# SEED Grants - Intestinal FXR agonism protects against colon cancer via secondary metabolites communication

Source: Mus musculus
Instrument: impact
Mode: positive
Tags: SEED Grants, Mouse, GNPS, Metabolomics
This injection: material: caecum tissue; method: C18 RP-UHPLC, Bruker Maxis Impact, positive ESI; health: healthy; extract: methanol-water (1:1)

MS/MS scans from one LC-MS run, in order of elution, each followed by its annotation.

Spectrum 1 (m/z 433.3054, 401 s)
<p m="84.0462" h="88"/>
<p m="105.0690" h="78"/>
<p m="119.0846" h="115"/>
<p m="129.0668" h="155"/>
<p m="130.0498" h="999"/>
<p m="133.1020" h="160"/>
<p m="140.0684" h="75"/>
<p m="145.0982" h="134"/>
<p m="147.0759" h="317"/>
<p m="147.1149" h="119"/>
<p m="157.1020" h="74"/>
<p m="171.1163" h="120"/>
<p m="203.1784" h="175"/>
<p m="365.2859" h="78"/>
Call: Tentative: FA 20:4 amide of glutamine (C25H40N2O4, [M+H]+).
Peaks: 203.1784 = C15H23+; 171.1163 = C13H15+; 157.1020 = C12H13+; 147.1149 = C11H15+; 147.0759 = C5H11N2O3+; 145.0982 = C6H13N2O2+; 133.1020 = C10H13+; 130.0498 = C5H8NO3+; 129.0668 = C5H9N2O2+; 119.0846 = C9H11+; 105.0690 = C8H9+

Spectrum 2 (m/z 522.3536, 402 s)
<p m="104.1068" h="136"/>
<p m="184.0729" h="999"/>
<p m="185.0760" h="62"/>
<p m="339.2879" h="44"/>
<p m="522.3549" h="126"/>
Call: Lipid: LPC 18:1 (C26H52NO7P, [M+H]+).
Peaks: 522.3549 = precursor; 339.2879 = C21H39O3+; 184.0729 = C5H15NO4P+; 104.1068 = C5H14NO+

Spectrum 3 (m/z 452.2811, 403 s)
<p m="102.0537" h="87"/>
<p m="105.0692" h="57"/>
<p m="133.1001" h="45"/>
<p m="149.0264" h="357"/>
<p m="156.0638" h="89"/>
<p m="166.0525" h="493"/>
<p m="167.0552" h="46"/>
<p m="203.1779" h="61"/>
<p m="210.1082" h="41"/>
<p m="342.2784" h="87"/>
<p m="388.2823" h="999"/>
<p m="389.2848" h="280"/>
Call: C25H42NO4S+; most likely C25H41NO4S as [M+H]+. No structure assigned. Class: Carboxylic acids and derivatives.
Peaks: 203.1779 = C15H23+; 166.0525 = C5H12NO3S+; 156.0638 = C7H10NO3+; 149.0264 = C5H9O3S+; 133.1001 = C10H13+; 105.0692 = C8H9+; 102.0537 = C4H8NO2+

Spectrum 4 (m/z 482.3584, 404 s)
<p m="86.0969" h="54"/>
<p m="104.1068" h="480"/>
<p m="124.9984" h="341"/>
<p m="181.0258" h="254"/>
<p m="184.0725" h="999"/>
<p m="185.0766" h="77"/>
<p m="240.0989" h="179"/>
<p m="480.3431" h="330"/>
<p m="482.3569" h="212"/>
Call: Level 3: C24H52NO6P | [M+H]+ | LPC O-16:0 or isomer.
Peaks: 482.3569 = precursor; 184.0725 = C5H15NO4P+; 124.9984 = C2H6O4P+; 104.1068 = C5H14NO+

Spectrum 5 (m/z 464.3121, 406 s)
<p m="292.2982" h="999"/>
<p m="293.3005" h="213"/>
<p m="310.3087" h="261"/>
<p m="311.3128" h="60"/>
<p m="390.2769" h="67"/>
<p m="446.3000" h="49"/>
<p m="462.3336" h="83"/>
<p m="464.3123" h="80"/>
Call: C23H47NO6P+; most likely C23H46NO6P as [M+H]+. No structure assigned. Class: Glycerophospholipids.
Possible structures for C23H46NO6P [M+H]+ (probability): CCCCCC=CCC=CCCCCCCCCNCCOP(=O)(O)OCC(O)CO (in silico): 0.14; none of these: 0.86
Peaks: 464.3123 = precursor; 446.3000 = C23H45NO5P+ (H2O lost); 390.2769 = C20H41NO4P+ (C3H6O2 lost); 310.3087 = C20H40NO+; 292.2982 = C20H38N+

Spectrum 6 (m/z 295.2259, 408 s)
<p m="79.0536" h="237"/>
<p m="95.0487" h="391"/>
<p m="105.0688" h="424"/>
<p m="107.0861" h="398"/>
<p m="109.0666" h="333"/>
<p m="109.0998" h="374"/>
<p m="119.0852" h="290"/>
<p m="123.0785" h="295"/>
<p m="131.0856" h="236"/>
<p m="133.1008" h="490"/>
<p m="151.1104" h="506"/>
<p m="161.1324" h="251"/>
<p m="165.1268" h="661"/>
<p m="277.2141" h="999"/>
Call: C18H31O3+; most likely C18H30O3 as [M+H]+. No structure assigned.
Peaks: 277.2141 = C18H29O2+ (H2O lost); 165.1268 = C11H17O+; 161.1324 = C12H17+; 151.1104 = C10H15O+; 133.1008 = C10H13+; 131.0856 = C10H11+; 123.0785 = C8H11O+; 119.0852 = C9H11+; 109.0998 = C8H13+; 107.0861 = C8H11+; 105.0688 = C8H9+; 95.0487 = C6H7O+; 79.0536 = C6H7+

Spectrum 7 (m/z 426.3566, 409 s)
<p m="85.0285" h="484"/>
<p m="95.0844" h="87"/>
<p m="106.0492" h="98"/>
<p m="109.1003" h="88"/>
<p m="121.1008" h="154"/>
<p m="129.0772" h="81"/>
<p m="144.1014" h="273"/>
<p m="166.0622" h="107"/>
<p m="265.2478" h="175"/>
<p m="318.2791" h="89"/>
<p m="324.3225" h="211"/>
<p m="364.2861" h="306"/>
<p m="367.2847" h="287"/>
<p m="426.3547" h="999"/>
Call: Level 3: CAR 18:1 | C25H47NO4 | [M+H]+.
Peaks: 426.3547 = precursor; 367.2847 = C22H39O4+ (C3H9N lost); 364.2861 = C22H38NO3+ (C3H10O lost); 324.3225 = C21H42NO+; 144.1014 = C7H14NO2+; 121.1008 = C9H13+; 109.1003 = C8H13+; 106.0492 = C3H8NO3+; 95.0844 = C7H11+; 85.0285 = C4H5O2+

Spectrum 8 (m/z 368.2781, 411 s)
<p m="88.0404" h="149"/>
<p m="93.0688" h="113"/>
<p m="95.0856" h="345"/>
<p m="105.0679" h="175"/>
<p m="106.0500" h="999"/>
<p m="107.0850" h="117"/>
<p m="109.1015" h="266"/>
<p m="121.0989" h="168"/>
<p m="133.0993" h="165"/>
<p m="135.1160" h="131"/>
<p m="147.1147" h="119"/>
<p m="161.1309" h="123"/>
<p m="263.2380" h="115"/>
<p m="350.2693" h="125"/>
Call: Ion formula C21H38NO4+; adduct and structure open. Class: Carboxylic acids and derivatives.
Peaks: 350.2693 = C21H36NO3+ (H2O lost); 263.2380 = C18H31O+; 161.1309 = C12H17+; 147.1147 = C11H15+; 135.1160 = C10H15+; 133.0993 = C10H13+; 109.1015 = C8H13+; 107.0850 = C8H11+; 106.0500 = C3H8NO3+; 105.0679 = C8H9+; 95.0856 = C7H11+; 93.0688 = C7H9+; 88.0404 = C3H6NO2+

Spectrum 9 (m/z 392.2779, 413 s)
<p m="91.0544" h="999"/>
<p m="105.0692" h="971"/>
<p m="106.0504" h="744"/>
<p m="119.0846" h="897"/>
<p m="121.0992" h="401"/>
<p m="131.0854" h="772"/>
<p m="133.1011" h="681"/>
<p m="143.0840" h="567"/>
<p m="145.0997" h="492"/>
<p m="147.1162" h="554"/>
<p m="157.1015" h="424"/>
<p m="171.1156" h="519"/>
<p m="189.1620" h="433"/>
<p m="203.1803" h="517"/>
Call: C23H38NO4+; most likely C23H37NO4 as [M+H]+. No structure assigned.
Peaks: 203.1803 = C15H23+; 189.1620 = C14H21+; 171.1156 = C13H15+; 157.1015 = C12H13+; 147.1162 = C11H15+; 145.0997 = C11H13+; 143.0840 = C11H11+; 133.1011 = C10H13+; 131.0854 = C10H11+; 121.0992 = C9H13+; 119.0846 = C9H11+; 106.0504 = C3H8NO3+; 105.0692 = C8H9+; 91.0544 = C7H7+

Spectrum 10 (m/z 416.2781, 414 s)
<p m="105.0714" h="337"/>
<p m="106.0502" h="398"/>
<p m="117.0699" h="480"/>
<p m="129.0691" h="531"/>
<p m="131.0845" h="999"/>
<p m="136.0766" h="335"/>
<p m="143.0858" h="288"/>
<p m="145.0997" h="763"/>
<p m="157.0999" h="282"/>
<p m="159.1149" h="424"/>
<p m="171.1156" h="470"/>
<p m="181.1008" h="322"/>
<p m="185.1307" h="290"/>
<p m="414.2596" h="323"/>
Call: Tentative: FA 22:6 amide of serine (C25H37NO4, [M+H]+). The chain is known only by its carbons and double bonds.
Peaks: 185.1307 = C14H17+; 181.1008 = C14H13+; 171.1156 = C13H15+; 159.1149 = C12H15+; 157.0999 = C12H13+; 145.0997 = C11H13+; 143.0858 = C11H11+; 131.0845 = C10H11+; 129.0691 = C10H9+; 117.0699 = C9H9+; 106.0502 = C3H8NO3+; 105.0714 = C8H9+

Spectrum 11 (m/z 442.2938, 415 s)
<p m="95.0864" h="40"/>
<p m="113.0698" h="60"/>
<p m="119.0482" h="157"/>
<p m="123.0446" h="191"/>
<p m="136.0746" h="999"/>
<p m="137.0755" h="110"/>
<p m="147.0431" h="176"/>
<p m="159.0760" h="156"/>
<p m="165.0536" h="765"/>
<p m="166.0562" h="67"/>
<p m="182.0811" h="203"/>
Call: Tentative: FA 18:3 amide of tyrosine (C27H39NO4, [M+H]+). Double-bond position and branching are not determined.
Peaks: 182.0811 = C9H12NO3+; 165.0536 = C9H9O3+; 147.0431 = C9H7O2+; 136.0746 = C8H10NO+; 123.0446 = C7H7O2+; 119.0482 = C8H7O+; 95.0864 = C7H11+

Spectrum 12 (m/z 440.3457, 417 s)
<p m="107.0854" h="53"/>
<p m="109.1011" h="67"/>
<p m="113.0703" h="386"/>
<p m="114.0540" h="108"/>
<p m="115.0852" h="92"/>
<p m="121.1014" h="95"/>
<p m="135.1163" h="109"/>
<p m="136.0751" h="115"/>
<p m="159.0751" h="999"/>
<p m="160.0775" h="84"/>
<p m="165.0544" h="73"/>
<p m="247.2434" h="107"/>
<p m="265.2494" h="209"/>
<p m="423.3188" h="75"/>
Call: Lipid FA 18:1 amide of citrulline (C24H45N3O4, [M+H]+), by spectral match.
Peaks: 423.3188 = C24H43N2O4+ (NH3 lost); 265.2494 = C18H33O+; 247.2434 = C18H31+; 159.0751 = C6H11N2O3+; 135.1163 = C10H15+; 121.1014 = C9H13+; 115.0852 = C5H11N2O+; 114.0540 = C5H8NO2+; 113.0703 = C5H9N2O+; 109.1011 = C8H13+; 107.0854 = C8H11+

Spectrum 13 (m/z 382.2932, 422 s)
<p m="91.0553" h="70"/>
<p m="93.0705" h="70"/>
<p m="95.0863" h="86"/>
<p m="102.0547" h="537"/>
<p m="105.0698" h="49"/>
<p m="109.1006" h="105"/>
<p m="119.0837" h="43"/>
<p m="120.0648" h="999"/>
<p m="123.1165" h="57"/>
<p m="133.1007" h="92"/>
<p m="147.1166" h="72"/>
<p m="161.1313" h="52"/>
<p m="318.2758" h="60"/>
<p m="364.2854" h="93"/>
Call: Ion formula C22H40NO4+; adduct and structure open.
Peaks: 364.2854 = C22H38NO3+ (H2O lost); 161.1313 = C12H17+; 147.1166 = C11H15+; 133.1007 = C10H13+; 123.1165 = C9H15+; 120.0648 = C4H10NO3+; 119.0837 = C9H11+; 109.1006 = C8H13+; 105.0698 = C8H9+; 102.0547 = C4H8NO2+; 95.0863 = C7H11+; 93.0705 = C7H9+; 91.0553 = C7H7+

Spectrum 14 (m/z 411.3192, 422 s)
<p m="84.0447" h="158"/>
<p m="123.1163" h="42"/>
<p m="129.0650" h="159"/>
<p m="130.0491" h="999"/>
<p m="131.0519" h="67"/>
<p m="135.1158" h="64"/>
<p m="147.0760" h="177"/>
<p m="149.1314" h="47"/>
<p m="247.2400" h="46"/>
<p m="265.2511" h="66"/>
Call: C23H43N2O4+; most likely C23H42N2O4 as [M+H]+. No structure assigned.
Peaks: 265.2511 = C18H33O+; 149.1314 = C11H17+; 147.0760 = C5H11N2O3+; 135.1158 = C10H15+; 130.0491 = C5H8NO3+; 129.0650 = C5H9N2O2+; 123.1163 = C9H15+; 84.0447 = C4H6NO+

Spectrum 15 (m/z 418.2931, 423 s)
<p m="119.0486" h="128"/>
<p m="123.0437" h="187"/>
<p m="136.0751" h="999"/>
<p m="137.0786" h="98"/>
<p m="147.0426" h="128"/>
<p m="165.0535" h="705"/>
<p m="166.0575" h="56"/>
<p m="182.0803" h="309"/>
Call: C25H40NO4+; most likely C25H39NO4 as [M+H]+. No structure assigned. Class: Carboxylic acids and derivatives.
Peaks: 182.0803 = C9H12NO3+; 165.0535 = C9H9O3+; 147.0426 = C9H7O2+; 136.0751 = C8H10NO+; 123.0437 = C7H7O2+; 119.0486 = C8H7O+

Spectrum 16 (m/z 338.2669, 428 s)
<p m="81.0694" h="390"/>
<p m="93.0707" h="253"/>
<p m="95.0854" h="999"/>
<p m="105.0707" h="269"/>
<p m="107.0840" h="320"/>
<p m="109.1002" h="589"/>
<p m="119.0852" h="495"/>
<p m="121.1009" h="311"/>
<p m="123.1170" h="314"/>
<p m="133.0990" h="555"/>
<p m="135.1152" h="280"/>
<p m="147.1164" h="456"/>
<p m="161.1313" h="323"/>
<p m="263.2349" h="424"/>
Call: Lipid FA 18:2 amide of glycine (C20H35NO3, [M+H]+), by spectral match.
Peaks: 263.2349 = C18H31O+ (C2H5NO2 lost); 161.1313 = C12H17+; 147.1164 = C11H15+; 135.1152 = C10H15+; 133.0990 = C10H13+; 123.1170 = C9H15+; 121.1009 = C9H13+; 119.0852 = C9H11+; 109.1002 = C8H13+; 107.0840 = C8H11+; 105.0707 = C8H9+; 95.0854 = C7H11+; 93.0707 = C7H9+; 81.0694 = C6H9+

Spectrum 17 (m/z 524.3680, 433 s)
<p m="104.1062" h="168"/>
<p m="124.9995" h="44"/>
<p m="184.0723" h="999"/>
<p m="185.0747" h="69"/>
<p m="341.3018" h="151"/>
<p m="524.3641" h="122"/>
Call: lysophosphatidylcholine; LPC 18:0; C26H54NO7P; [M+H]+. Branching and the place of the chain on the backbone are not determined.
Peaks: 524.3641 = precursor; 341.3018 = C21H41O3+; 184.0723 = C5H15NO4P+; 124.9995 = C2H6O4P+; 104.1062 = C5H14NO+

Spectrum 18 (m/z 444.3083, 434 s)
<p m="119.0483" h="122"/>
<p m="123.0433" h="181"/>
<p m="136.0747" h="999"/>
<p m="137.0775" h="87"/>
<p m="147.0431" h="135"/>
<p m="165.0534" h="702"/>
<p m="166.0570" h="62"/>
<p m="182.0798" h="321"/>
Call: C27H41NO4, seen as [M+H]+: FA 18:2 amide of tyrosine.
Peaks: 182.0798 = C9H12NO3+; 165.0534 = C9H9O3+; 147.0431 = C9H7O2+; 136.0747 = C8H10NO+; 123.0433 = C7H7O2+; 119.0483 = C8H7O+

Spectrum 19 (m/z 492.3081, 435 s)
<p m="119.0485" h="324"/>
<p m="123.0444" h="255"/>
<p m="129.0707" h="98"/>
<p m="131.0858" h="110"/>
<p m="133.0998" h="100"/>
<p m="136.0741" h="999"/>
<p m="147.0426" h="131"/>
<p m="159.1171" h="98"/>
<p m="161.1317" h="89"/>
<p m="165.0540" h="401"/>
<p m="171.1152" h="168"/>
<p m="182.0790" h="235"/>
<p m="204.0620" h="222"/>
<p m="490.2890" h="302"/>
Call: Tentative: FA 22:6 amide of tyrosine (C31H41NO4, [M+H]+).
Peaks: 182.0790 = C9H12NO3+; 171.1152 = C13H15+; 165.0540 = C9H9O3+; 161.1317 = C12H17+; 159.1171 = C12H15+; 147.0426 = C9H7O2+; 136.0741 = C8H10NO+; 133.0998 = C10H13+; 131.0858 = C10H11+; 129.0707 = C10H9+; 123.0444 = C7H7O2+; 119.0485 = C8H7O+

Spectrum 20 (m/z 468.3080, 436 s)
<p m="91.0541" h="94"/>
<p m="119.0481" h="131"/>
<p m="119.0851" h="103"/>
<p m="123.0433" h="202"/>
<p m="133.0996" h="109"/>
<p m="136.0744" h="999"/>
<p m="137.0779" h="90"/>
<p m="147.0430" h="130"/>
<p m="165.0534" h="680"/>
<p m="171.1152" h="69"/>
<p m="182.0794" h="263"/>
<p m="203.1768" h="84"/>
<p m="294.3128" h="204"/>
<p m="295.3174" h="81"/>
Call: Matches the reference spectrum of FA 20:4 amide of tyrosine: C29H41NO4, ion [M+H]+.
Peaks: 203.1768 = C15H23+; 182.0794 = C9H12NO3+; 171.1152 = C13H15+; 165.0534 = C9H9O3+; 147.0430 = C9H7O2+; 136.0744 = C8H10NO+; 133.0996 = C10H13+; 123.0433 = C7H7O2+; 119.0851 = C9H11+; 119.0481 = C8H7O+; 91.0541 = C7H7+

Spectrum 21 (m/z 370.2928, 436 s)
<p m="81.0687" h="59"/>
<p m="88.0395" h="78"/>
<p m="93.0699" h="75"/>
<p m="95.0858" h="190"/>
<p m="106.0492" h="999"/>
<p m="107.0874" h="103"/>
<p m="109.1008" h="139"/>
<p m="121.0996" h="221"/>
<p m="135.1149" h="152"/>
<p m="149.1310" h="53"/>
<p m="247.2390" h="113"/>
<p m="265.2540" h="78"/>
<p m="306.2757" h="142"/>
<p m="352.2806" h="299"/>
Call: Ion formula C21H40NO4+; adduct and structure open.
Peaks: 352.2806 = C21H38NO3+ (H2O lost); 306.2757 = C20H36NO+ (CH2O2 + H2O lost); 265.2540 = C18H33O+; 247.2390 = C18H31+; 149.1310 = C11H17+; 135.1149 = C10H15+; 121.0996 = C9H13+; 109.1008 = C8H13+; 106.0492 = C3H8NO3+; 95.0858 = C7H11+; 93.0699 = C7H9+; 88.0395 = C3H6NO2+; 81.0687 = C6H9+

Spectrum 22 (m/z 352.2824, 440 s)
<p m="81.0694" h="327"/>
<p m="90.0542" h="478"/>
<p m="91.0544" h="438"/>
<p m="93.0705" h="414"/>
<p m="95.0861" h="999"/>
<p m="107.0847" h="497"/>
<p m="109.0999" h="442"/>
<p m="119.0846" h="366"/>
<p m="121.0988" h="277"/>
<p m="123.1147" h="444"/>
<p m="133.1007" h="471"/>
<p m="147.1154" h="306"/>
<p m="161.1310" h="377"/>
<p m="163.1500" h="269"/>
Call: Ion formula C21H38NO3+; adduct and structure open. Class: Carboxylic acids and derivatives.
Peaks: 161.1310 = C12H17+; 147.1154 = C11H15+; 133.1007 = C10H13+; 123.1147 = C9H15+; 119.0846 = C9H11+; 109.0999 = C8H13+; 107.0847 = C8H11+; 95.0861 = C7H11+; 93.0705 = C7H9+; 91.0544 = C7H7+; 90.0542 = C3H8NO2+; 81.0694 = C6H9+

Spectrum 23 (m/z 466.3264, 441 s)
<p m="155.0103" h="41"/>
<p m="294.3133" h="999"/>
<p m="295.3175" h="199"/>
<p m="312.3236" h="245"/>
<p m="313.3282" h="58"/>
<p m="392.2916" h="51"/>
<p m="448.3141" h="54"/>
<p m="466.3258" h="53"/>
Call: C23H49NO6P+; most likely C23H48NO6P as [M+H]+. No structure assigned. Class: Glycerophospholipids.
Possible structures for C23H48NO6P [M+H]+ (probability): CCCCCCCCC=CCCCCCCCCNCCOP(=O)(O)OCC(O)CO (in silico): 0.09; none of these: 0.91
Peaks: 466.3258 = precursor; 448.3141 = C23H47NO5P+ (H2O lost); 392.2916 = C20H43NO4P+ (C3H6O2 lost); 312.3236 = C20H42NO+; 294.3133 = C20H40N+; 155.0103 = C3H8O5P+

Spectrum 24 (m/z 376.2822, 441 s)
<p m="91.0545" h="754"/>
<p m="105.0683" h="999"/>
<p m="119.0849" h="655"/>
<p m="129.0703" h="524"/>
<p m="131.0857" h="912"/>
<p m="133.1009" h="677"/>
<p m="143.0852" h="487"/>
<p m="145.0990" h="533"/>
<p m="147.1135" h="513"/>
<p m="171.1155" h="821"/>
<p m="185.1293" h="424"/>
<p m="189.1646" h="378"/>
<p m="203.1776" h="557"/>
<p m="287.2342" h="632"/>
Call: Ion formula C23H38NO3+; adduct and structure open.
Peaks: 287.2342 = C20H31O+ (C3H7NO2 lost); 203.1776 = C15H23+; 189.1646 = C14H21+; 171.1155 = C13H15+; 145.0990 = C11H13+; 143.0852 = C11H11+; 133.1009 = C10H13+; 131.0857 = C10H11+; 129.0703 = C10H9+; 119.0849 = C9H11+; 105.0683 = C8H9+; 91.0545 = C7H7+

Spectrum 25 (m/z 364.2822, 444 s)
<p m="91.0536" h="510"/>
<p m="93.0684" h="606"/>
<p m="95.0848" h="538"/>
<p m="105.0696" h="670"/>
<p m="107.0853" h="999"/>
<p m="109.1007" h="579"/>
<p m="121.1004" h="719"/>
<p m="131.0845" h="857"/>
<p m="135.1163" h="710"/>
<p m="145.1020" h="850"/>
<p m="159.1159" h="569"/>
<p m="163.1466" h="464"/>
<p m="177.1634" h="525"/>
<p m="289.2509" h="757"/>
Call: Ion formula C22H38NO3+; adduct and structure open.
Peaks: 289.2509 = C20H33O+ (C2H5NO2 lost); 177.1634 = C13H21+; 163.1466 = C12H19+; 159.1159 = C12H15+; 145.1020 = C11H13+; 135.1163 = C10H15+; 131.0845 = C10H11+; 121.1004 = C9H13+; 109.1007 = C8H13+; 107.0853 = C8H11+; 105.0696 = C8H9+; 95.0848 = C7H11+; 93.0684 = C7H9+; 91.0536 = C7H7+

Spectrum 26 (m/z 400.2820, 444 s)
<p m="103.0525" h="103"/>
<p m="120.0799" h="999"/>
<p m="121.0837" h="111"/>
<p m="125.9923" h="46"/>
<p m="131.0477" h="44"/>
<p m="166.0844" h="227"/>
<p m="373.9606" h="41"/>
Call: C25H38NO3+; most likely C25H37NO3 as [M+H]+. No structure assigned.
Peaks: 166.0844 = C9H12NO2+; 131.0477 = C9H7O+; 120.0799 = C8H10N+; 103.0525 = C8H7+

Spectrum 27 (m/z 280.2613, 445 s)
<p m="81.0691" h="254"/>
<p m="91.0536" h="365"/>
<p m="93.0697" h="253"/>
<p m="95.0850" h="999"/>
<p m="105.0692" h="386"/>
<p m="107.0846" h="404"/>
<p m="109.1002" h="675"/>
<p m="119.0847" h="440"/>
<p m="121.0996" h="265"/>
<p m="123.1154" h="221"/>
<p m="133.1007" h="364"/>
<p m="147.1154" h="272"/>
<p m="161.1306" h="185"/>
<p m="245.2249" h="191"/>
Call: Ion formula C18H34NO+; adduct and structure open.
Peaks: 245.2249 = C18H29+ (H2O + NH3 lost); 147.1154 = C11H15+; 133.1007 = C10H13+; 123.1154 = C9H15+; 121.0996 = C9H13+; 119.0847 = C9H11+; 109.1002 = C8H13+; 107.0846 = C8H11+; 105.0692 = C8H9+; 95.0850 = C7H11+; 93.0697 = C7H9+; 91.0536 = C7H7+; 81.0691 = C6H9+

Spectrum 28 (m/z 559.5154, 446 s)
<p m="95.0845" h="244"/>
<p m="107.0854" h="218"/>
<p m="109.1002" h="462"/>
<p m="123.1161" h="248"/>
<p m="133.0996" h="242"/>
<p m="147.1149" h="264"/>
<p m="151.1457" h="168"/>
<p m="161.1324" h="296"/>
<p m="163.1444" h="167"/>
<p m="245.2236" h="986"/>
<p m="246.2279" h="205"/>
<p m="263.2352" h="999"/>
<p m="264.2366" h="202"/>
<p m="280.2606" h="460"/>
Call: Ion formula C36H67N2O2+; adduct and structure open.
Peaks: 280.2606 = C18H34NO+; 263.2352 = C18H31O+; 163.1444 = C7H19N2O2+; 161.1324 = C12H17+; 147.1149 = C11H15+; 133.0996 = C10H13+; 123.1161 = C9H15+; 109.1002 = C8H13+; 107.0854 = C8H11+; 95.0845 = C7H11+

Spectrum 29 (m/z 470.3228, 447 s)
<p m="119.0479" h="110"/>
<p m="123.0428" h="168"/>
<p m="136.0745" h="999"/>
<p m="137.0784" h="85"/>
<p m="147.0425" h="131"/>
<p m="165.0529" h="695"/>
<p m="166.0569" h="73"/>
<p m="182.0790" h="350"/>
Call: Ion formula C29H44NO4+; adduct and structure open. Class: Carboxylic acids and derivatives.
Peaks: 182.0790 = C9H12NO3+; 165.0529 = C9H9O3+; 147.0425 = C9H7O2+; 136.0745 = C8H10NO+; 123.0428 = C7H7O2+; 119.0479 = C8H7O+

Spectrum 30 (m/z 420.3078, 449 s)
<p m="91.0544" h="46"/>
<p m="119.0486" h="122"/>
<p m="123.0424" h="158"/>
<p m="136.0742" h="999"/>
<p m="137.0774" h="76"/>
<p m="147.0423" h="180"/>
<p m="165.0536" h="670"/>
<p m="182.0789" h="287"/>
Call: Level 2: Tyr-C16:0 | C25H41NO4 | [M+H]+ | CCCCCCCCCCCCCCCC(=O)NC(Cc1ccc(O)cc1)C(=O)O The spectrum does not place double bonds or branches.
Peaks: 182.0789 = C9H12NO3+; 165.0536 = C9H9O3+; 147.0423 = C9H7O2+; 136.0742 = C8H10NO+; 123.0424 = C7H7O2+; 119.0486 = C8H7O+; 91.0544 = C7H7+

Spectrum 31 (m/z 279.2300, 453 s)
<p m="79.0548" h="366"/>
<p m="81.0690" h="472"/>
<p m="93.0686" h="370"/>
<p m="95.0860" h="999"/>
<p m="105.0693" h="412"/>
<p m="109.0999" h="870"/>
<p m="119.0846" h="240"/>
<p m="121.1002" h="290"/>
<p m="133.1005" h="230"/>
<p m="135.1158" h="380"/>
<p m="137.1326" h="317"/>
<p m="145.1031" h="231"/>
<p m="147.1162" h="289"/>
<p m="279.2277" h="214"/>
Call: Level 3: C18H30O2 | [M+H]+ | FA 18:3 or isomer. The chain is known only by its carbons and double bonds.
Peaks: 147.1162 = C11H15+; 137.1326 = C10H17+; 135.1158 = C10H15+; 133.1005 = C10H13+; 121.1002 = C9H13+; 119.0846 = C9H11+; 109.0999 = C8H13+; 105.0693 = C8H9+; 95.0860 = C7H11+; 93.0686 = C7H9+; 81.0690 = C6H9+; 79.0548 = C6H7+

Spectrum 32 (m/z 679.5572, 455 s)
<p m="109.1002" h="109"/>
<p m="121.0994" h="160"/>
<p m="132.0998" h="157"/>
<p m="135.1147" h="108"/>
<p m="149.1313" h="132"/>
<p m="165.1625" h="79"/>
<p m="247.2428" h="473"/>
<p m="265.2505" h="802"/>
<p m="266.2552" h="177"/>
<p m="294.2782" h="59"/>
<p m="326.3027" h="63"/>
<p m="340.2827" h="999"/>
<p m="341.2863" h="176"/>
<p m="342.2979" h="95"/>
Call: Ion formula C40H75N2O6+; adduct and structure open.
Peaks: 342.2979 = C20H40NO3+; 340.2827 = C20H38NO3+; 326.3027 = C20H40NO2+; 294.2782 = C19H36NO+; 265.2505 = C18H33O+; 247.2428 = C18H31+; 165.1625 = C12H21+; 149.1313 = C11H17+; 135.1147 = C10H15+; 132.0998 = C6H14NO2+; 121.0994 = C9H13+; 109.1002 = C8H13+

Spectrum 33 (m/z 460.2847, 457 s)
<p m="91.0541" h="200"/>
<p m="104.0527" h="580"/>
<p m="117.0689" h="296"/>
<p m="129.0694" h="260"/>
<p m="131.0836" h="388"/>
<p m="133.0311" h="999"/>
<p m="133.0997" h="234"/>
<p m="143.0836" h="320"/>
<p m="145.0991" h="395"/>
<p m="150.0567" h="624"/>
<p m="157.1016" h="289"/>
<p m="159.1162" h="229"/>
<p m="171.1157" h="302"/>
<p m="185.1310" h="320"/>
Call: Lipid FA 22:6 amide of methionine (C27H41NO3S, [M+H]+), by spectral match.
Peaks: 185.1310 = C14H17+; 171.1157 = C13H15+; 159.1162 = C12H15+; 157.1016 = C12H13+; 150.0567 = C5H12NO2S+; 145.0991 = C11H13+; 143.0836 = C11H11+; 133.0997 = C10H13+; 133.0311 = C5H9O2S+; 131.0836 = C10H11+; 129.0694 = C10H9+; 117.0689 = C9H9+; 104.0527 = C4H10NS+; 91.0541 = C7H7+
